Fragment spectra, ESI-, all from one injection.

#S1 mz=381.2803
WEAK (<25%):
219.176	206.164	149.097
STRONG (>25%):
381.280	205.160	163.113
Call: C26H37O2-; most likely C26H38O2 as [M-H]-. No structure assigned. Likely class: Benzene and substituted derivatives. (p = 0.99). Collision energy 27.5.
Peaks:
  m/z 381.280 C26H37O2- precursor
  m/z 205.160 C14H21O-
  m/z 163.113 C11H15O-
  m/z 149.097 C10H13O-
Candidates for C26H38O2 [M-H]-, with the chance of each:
  Cc1cc(Cc2cc(C(C)(C)C)cc(C(C)(C)C)c2O)c(O)c(C(C)(C)C)c1 (44%)
  something else (56%)

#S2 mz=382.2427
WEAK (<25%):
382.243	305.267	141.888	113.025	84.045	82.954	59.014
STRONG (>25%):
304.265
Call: C21H36NO3S-; most likely C21H37NO3S as [M-H]-. No structure assigned. Likely class: Carboxylic acids and derivatives. (p = 0.99). Collision energy 27.5.
Peaks:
  m/z 382.243 C21H36NO3S- precursor
  m/z 304.265 C20H34NO- (loss of CH2O2S)
  m/z 59.014 C2H3O2-

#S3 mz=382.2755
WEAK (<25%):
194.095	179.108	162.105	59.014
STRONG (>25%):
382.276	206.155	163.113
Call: C25H36NO2-; most likely C25H37NO2 as [M-H]-. No structure assigned. Likely class: Benzene and substituted derivatives. (p = 0.98). Collision energy 27.5.
Peaks:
  m/z 382.276 C25H36NO2- precursor
  m/z 206.155 C13H20NO-
  m/z 163.113 C11H15O-

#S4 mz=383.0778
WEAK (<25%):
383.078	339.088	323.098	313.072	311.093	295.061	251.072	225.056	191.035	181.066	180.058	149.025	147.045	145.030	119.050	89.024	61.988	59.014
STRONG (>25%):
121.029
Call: C20H15O8-; most likely C20H16O8 as [M-H]-. No structure assigned. (p = 0.96). Collision energy 27.5.
Peaks:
  m/z 383.078 C20H15O8- precursor
  m/z 339.088 C19H15O6- (loss of CO2)
  m/z 313.072 C17H13O6- (loss of C3H2O2)
  m/z 311.093 C18H15O5- (loss of C2O3)
  m/z 295.061 C17H11O5- (loss of C3H4O3)
  m/z 225.056 C14H9O3-
  m/z 191.035 C10H7O4-
  m/z 181.066 C13H9O-
  m/z 121.029 C7H5O2-
  m/z 59.014 C2H3O2-
Candidates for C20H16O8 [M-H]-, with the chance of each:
  O=C1OCCOC(=O)c2ccc(cc2)C(=O)OCCOC(=O)c2ccc1cc2 (34%)
  O=C1OCCOC(=O)c2ccccc2C(=O)OCCOC(=O)c2ccccc21 (15%)
  O=C1OCCOC(=O)c2cccc(c2)C(=O)OCCOC(=O)c2cccc1c2 (9%)
  something else (42%)

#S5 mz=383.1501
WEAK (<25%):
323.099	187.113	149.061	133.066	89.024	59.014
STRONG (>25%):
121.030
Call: C22H23O6-; most likely C22H24O6 as [M-H]-. No structure assigned. (p = 0.85). Collision energy 27.5.
Peaks:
  m/z 133.066 C9H9O-
  m/z 121.030 C7H5O2-

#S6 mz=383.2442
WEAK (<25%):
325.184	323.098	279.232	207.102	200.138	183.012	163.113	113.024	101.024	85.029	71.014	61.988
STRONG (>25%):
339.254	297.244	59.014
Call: Ion formula C21H35O6-; adduct and structure open. (p = 0.98). Collision energy 27.5.
Peaks:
  m/z 339.254 C20H35O4- (loss of CO2)
  m/z 297.244 C18H33O3- (loss of C3H2O3)
  m/z 279.232 C18H31O2-
  m/z 163.113 C11H15O-
  m/z 59.014 C2H3O2-

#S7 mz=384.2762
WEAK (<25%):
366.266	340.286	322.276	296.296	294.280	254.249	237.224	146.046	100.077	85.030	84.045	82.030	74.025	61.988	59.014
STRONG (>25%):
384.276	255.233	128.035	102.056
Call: Ion formula C21H38NO5-; adduct and structure open. Likely class: Carboxylic acids and derivatives. (p = 1.00). Collision energy 27.5.
Peaks:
  m/z 384.276 C21H38NO5- precursor
  m/z 366.266 C21H36NO4- (loss of H2O)
  m/z 340.286 C20H38NO3- (loss of CO2)
  m/z 296.296 C19H38NO- (loss of C2O4)
  m/z 255.233 C16H31O2-
  m/z 254.249 C16H32NO-
  m/z 146.046 C5H8NO4-
  m/z 128.035 C5H6NO3-
  m/z 102.056 C4H8NO2-
  m/z 84.045 C4H6NO-
  m/z 59.014 C2H3O2-

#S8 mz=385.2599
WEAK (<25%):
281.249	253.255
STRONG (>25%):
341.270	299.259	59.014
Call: Ion formula C21H37O6-; adduct and structure open. (p = 0.98). Collision energy 27.5.
Peaks:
  m/z 341.270 C20H37O4- (loss of CO2)
  m/z 299.259 C18H35O3- (loss of C3H2O3)
  m/z 281.249 C18H33O2-
  m/z 59.014 C2H3O2-

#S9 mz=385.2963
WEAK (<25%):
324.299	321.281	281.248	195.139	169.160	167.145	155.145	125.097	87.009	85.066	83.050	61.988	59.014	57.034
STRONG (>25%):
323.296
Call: C22H41O5-; most likely C22H42O5 as [M-H]-. No structure assigned. Likely class: Fatty Acyls. (p = 0.98). Collision energy 27.5.
Peaks:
  m/z 323.296 C21H39O2- (loss of CH2O3)
  m/z 195.139 C12H19O2-
  m/z 155.145 C10H19O-
  m/z 125.097 C8H13O-
  m/z 87.009 C3H3O3-
  m/z 85.066 C5H9O-

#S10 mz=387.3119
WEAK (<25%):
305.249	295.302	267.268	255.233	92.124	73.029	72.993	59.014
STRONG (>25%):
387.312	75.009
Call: C22H43O5-; most likely C22H44O5 as [M-H]-. No structure assigned. (p = 0.98). Collision energy 27.5.
Peaks:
  m/z 387.312 C22H43O5- precursor
  m/z 305.249 C20H33O2- (loss of C2H10O3)
  m/z 75.009 C2H3O3-
  m/z 73.029 C3H5O2-
  m/z 72.993 C2HO3-
Candidates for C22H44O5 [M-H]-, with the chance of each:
  2-[2-(2-hexadecoxyethoxy)ethoxy]acetic acid, CCCCCCCCCCCCCCCCOCCOCCOCC(=O)O (8%)
  CCCCCCCCCCCCCCCCCC(O)CC(O)C(O)C(=O)O (in silico) (5%)
  something else (87%)

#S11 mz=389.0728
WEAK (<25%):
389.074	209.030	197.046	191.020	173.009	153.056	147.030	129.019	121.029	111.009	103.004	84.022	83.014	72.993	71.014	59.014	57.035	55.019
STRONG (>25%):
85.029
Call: C15H17O12-; most likely C15H18O12 as [M-H]-. No structure assigned. Likely class: Organooxygen compounds. (p = 0.99). Collision energy 27.5.
Peaks:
  m/z 389.074 C15H17O12- precursor
  m/z 209.030 C6H9O8-
  m/z 191.020 C6H7O7-
  m/z 147.030 C5H7O5-
  m/z 129.019 C5H5O4-
  m/z 121.029 C7H5O2-
  m/z 85.029 C4H5O2-
  m/z 59.014 C2H3O2-
  m/z 57.035 C3H5O-
  m/z 55.019 C3H3O-
Candidates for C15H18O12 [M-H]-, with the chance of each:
  COc1cc(C(=O)OC(C(=O)O)C(O)C(O)C(O)C(=O)O)cc(OC)c1O (in silico) (21%)
  something else (79%)

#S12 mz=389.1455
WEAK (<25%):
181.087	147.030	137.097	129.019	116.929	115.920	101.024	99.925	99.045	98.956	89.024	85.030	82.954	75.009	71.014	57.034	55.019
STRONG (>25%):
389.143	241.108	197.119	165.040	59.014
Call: Ion formula C17H25O10-; adduct and structure open. (p = 0.99). Collision energy 27.5.
Peaks:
  m/z 389.143 C17H25O10- precursor
  m/z 241.108 C12H17O5-
  m/z 197.119 C11H17O3-
  m/z 181.087 C10H13O3-
  m/z 165.040 C5H9O6-
  m/z 147.030 C5H7O5-
  m/z 137.097 C9H13O-
  m/z 129.019 C5H5O4-
  m/z 101.024 C4H5O3-
  m/z 89.024 C3H5O3-
  m/z 85.030 C4H5O2-
  m/z 75.009 C2H3O3-
  m/z 71.014 C3H3O2-
  m/z 59.014 C2H3O2-
  m/z 57.034 C3H5O-
  m/z 55.019 C3H3O-

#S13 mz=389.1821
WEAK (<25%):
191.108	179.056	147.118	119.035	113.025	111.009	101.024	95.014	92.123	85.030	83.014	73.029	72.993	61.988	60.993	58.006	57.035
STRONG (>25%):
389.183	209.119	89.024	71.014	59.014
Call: C18H29O9-; most likely C18H30O9 as [M-H]-. No structure assigned. Likely class: Fatty Acyls. (p = 0.99). Collision energy 27.5.
Peaks:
  m/z 389.183 C18H29O9- precursor
  m/z 209.119 C12H17O3-
  m/z 179.056 C6H11O6-
  m/z 147.118 C11H15-
  m/z 119.035 C4H7O4-
  m/z 113.025 C5H5O3-
  m/z 101.024 C4H5O3-
  m/z 89.024 C3H5O3-
  m/z 85.030 C4H5O2-
  m/z 71.014 C3H3O2-
  m/z 59.014 C2H3O2-

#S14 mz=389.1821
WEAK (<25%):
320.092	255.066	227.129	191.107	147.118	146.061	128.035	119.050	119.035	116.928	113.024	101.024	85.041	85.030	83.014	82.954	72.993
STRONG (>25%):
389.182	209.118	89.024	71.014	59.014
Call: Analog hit: a known compound | CC(C)=CCc1cc(OC2OC(CO)C(O)C(O)C2O)cc(CC=C(C)C)c1C(O)C(=O)O | [M-H]- | delta -76.0313 | -C6H4. Likely C18H30O9, observed as [M-H]-. The link is tentative. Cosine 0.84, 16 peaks. Collision energy 27.5.
Peaks:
  m/z 389.182 C18H29O9- precursor
  m/z 227.129 C12H19O4-
  m/z 209.118 C12H17O3-
  m/z 119.035 C4H7O4-
  m/z 113.024 C5H5O3-
  m/z 101.024 C4H5O3-
  m/z 89.024 C3H5O3-
  m/z 85.030 C4H5O2-
  m/z 83.014 C4H3O2-
  m/z 72.993 C2HO3-
  m/z 71.014 C3H3O2-
  m/z 59.014 C2H3O2-

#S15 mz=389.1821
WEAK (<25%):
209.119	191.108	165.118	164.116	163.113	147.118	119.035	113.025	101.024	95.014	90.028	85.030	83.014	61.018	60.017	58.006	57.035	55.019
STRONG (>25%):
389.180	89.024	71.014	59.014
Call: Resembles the [M-H]- spectrum of 12:4+3O fatty acyl hexoside (O=C(O)CC1CCC(=O)C1CC=CCCOC1OC(CO)C(O)C(O)C1O, m/z 387.1661); the precursor differs by +H2. Formula C18H30O9, [M-H]-. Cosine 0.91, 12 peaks. Collision energy 27.5.
Peaks:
  m/z 389.180 C18H29O9- precursor
  m/z 209.119 C12H17O3-
  m/z 163.113 C11H15O-
  m/z 119.035 C4H7O4-
  m/z 113.025 C5H5O3-
  m/z 101.024 C4H5O3-
  m/z 95.014 C5H3O2-
  m/z 89.024 C3H5O3-
  m/z 85.030 C4H5O2-
  m/z 83.014 C4H3O2-
  m/z 71.014 C3H3O2-
  m/z 59.014 C2H3O2-
  m/z 57.035 C3H5O-
  m/z 55.019 C3H3O-

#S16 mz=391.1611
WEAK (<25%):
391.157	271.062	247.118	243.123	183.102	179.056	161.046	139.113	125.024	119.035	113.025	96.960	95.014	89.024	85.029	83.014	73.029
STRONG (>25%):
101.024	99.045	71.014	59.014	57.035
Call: Ion formula C17H27O10-; adduct and structure open. Likely class: Saccharolipids. (p = 1.00). Collision energy 27.5.
Peaks:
  m/z 391.157 C17H27O10- precursor
  m/z 247.118 C11H19O6-
  m/z 243.123 C12H19O5-
  m/z 183.102 C10H15O3-
  m/z 179.056 C6H11O6-
  m/z 161.046 C6H9O5-
  m/z 139.113 C9H15O-
  m/z 125.024 C6H5O3-
  m/z 119.035 C4H7O4-
  m/z 113.025 C5H5O3-
  m/z 101.024 C4H5O3-
  m/z 99.045 C5H7O2-
  m/z 89.024 C3H5O3-
  m/z 85.029 C4H5O2-
  m/z 83.014 C4H3O2-
  m/z 73.029 C3H5O2-
  m/z 71.014 C3H3O2-
  m/z 59.014 C2H3O2-
  m/z 57.035 C3H5O-

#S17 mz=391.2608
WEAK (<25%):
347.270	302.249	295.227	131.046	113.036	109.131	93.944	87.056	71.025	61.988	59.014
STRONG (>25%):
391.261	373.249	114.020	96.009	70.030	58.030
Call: C22H35N2O4-; most likely C22H36N2O4 as [M-H]-. No structure assigned. Likely class: Carboxylic acids and derivatives. (p = 0.98). Collision energy 27.5.
Peaks:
  m/z 391.261 C22H35N2O4- precursor
  m/z 373.249 C22H33N2O3- (loss of H2O)
  m/z 347.270 C21H35N2O2- (loss of CO2)
  m/z 302.249 C20H32NO- (loss of C2H3NO3)
  m/z 295.227 C18H31O3- (loss of C4H4N2O)
  m/z 131.046 C4H7N2O3-
  m/z 114.020 C4H4NO3-
  m/z 113.036 C4H5N2O2-
  m/z 96.009 C4H2NO2-
  m/z 87.056 C3H7N2O-
  m/z 71.025 C2H3N2O-
  m/z 70.030 C3H4NO-
  m/z 59.014 C2H3O2-
  m/z 58.030 C2H4NO-

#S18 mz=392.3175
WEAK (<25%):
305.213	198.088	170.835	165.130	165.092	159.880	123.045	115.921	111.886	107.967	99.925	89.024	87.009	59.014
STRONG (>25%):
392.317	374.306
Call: Ion formula C24H42NO3-; adduct and structure open. (p = 0.98). Collision energy 27.5.
Peaks:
  m/z 392.317 C24H42NO3- precursor
  m/z 374.306 C24H40NO2- (loss of H2O)
  m/z 305.213 C19H29O3- (loss of C5H13N)
  m/z 165.092 C10H13O2-
  m/z 123.045 C7H7O2-
  m/z 89.024 C3H5O3-
  m/z 87.009 C3H3O3-
  m/z 59.014 C2H3O2-

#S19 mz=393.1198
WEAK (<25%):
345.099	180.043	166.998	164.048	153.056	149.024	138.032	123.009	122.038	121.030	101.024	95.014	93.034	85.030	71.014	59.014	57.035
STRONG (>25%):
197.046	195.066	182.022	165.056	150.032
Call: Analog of methyl 4-[1,3-dihydroxy-1-(4-hydroxy-3-methoxyphenyl)propan-2-yl]oxy-3-methoxybenzoate (COC(=O)c1ccc(OC(CO)C(O)c2ccc(O)c(OC)c2)c(OC)c1); mass difference +15.9949, +O. Formula C19H22O9, [M-H]-. Likely change: an extra oxygen (hydroxylated or oxidized form). Treat the relationship as a lead only. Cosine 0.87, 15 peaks. Collision energy 27.5.
Peaks:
  m/z 345.099 C18H17O7- (loss of CH4O2)
  m/z 197.046 C9H9O5-
  m/z 195.066 C10H11O4-
  m/z 182.022 C8H6O5-•
  m/z 165.056 C9H9O3-
  m/z 150.032 C8H6O3-•
  m/z 149.024 C8H5O3-
  m/z 122.038 C7H6O2-•
  m/z 121.030 C7H5O2-
  m/z 95.014 C5H3O2-
  m/z 93.034 C6H5O-

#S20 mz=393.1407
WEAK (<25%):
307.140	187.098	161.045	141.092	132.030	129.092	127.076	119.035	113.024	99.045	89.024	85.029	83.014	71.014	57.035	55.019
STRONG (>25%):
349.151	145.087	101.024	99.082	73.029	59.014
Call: Ion formula C16H25O11-; adduct and structure open. (p = 1.00). Collision energy 27.5.
Peaks:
  m/z 349.151 C15H25O9- (loss of CO2)
  m/z 307.140 C13H23O8- (loss of C3H2O3)
  m/z 145.087 C7H13O3-
  m/z 129.092 C7H13O2-
  m/z 113.024 C5H5O3-
  m/z 101.024 C4H5O3-
  m/z 99.082 C6H11O-
  m/z 89.024 C3H5O3-
  m/z 85.029 C4H5O2-
  m/z 83.014 C4H3O2-
  m/z 73.029 C3H5O2-
  m/z 71.014 C3H3O2-
  m/z 59.014 C2H3O2-

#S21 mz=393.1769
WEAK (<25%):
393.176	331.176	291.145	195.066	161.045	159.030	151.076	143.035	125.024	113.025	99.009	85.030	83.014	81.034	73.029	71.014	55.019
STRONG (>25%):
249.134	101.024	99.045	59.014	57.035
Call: Ion formula C17H29O10-; adduct and structure open. Likely class: Saccharolipids. (p = 1.00). Collision energy 27.5.
Peaks:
  m/z 393.176 C17H29O10- precursor
  m/z 249.134 C11H21O6-
  m/z 195.066 C10H11O4-
  m/z 161.045 C6H9O5-
  m/z 125.024 C6H5O3-
  m/z 113.025 C5H5O3-
  m/z 101.024 C4H5O3-
  m/z 99.045 C5H7O2-
  m/z 85.030 C4H5O2-
  m/z 83.014 C4H3O2-
  m/z 73.029 C3H5O2-
  m/z 71.014 C3H3O2-
  m/z 59.014 C2H3O2-
  m/z 57.035 C3H5O-

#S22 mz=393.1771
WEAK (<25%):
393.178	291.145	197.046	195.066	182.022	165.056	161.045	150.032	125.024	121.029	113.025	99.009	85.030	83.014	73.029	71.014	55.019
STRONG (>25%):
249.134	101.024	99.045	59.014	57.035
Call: Ion formula C17H29O10-; adduct and structure open. Likely class: Saccharolipids. (p = 1.00). Collision energy 27.5.
Peaks:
  m/z 393.178 C17H29O10- precursor
  m/z 249.134 C11H21O6-
  m/z 197.046 C9H9O5-
  m/z 195.066 C10H11O4-
  m/z 165.056 C9H9O3-
  m/z 161.045 C6H9O5-
  m/z 150.032 C8H6O3-•
  m/z 125.024 C6H5O3-
  m/z 113.025 C5H5O3-
  m/z 101.024 C4H5O3-
  m/z 99.045 C5H7O2-
  m/z 85.030 C4H5O2-
  m/z 83.014 C4H3O2-
  m/z 73.029 C3H5O2-
  m/z 71.014 C3H3O2-
  m/z 59.014 C2H3O2-
  m/z 57.035 C3H5O-

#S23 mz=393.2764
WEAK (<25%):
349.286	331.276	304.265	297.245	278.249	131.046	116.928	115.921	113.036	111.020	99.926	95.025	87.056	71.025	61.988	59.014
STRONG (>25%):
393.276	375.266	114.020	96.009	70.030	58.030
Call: C22H37N2O4-; most likely C22H38N2O4 as [M-H]-. No structure assigned. Likely class: Carboxylic acids and derivatives. (p = 0.99). Collision energy 27.5.
Peaks:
  m/z 393.276 C22H37N2O4- precursor
  m/z 375.266 C22H35N2O3- (loss of H2O)
  m/z 349.286 C21H37N2O2- (loss of CO2)
  m/z 304.265 C20H34NO- (loss of C2H3NO3)
  m/z 278.249 C18H32NO-
  m/z 131.046 C4H7N2O3-
  m/z 114.020 C4H4NO3-
  m/z 113.036 C4H5N2O2-
  m/z 96.009 C4H2NO2-
  m/z 95.025 C4H3N2O-
  m/z 87.056 C3H7N2O-
  m/z 71.025 C2H3N2O-
  m/z 70.030 C3H4NO-
  m/z 59.014 C2H3O2-
  m/z 58.030 C2H4NO-

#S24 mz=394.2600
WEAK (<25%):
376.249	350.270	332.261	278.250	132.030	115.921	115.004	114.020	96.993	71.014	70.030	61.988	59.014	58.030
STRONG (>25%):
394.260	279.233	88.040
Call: C22H36NO5-; most likely C22H37NO5 as [M-H]-. No structure assigned. Likely class: Carboxylic acids and derivatives. (p = 0.99). Collision energy 27.5.
Peaks:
  m/z 394.260 C22H36NO5- precursor
  m/z 350.270 C21H36NO3- (loss of CO2)
  m/z 279.233 C18H31O2-
  m/z 278.250 C18H32NO-
  m/z 132.030 C4H6NO4-
  m/z 115.004 C4H3O4-
  m/z 96.993 C4HO3-
  m/z 88.040 C3H6NO2-
  m/z 71.014 C3H3O2-
  m/z 58.030 C2H4NO-

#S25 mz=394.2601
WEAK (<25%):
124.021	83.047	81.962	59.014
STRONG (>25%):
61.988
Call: Ion formula C22H36NO5-; adduct and structure open. (p = 0.98). Collision energy 27.5.
Peaks:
  m/z 59.014 C2H3O2-

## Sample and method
Organism listed for the study: Glycine max
Instrument: Q Exactive
Dataset: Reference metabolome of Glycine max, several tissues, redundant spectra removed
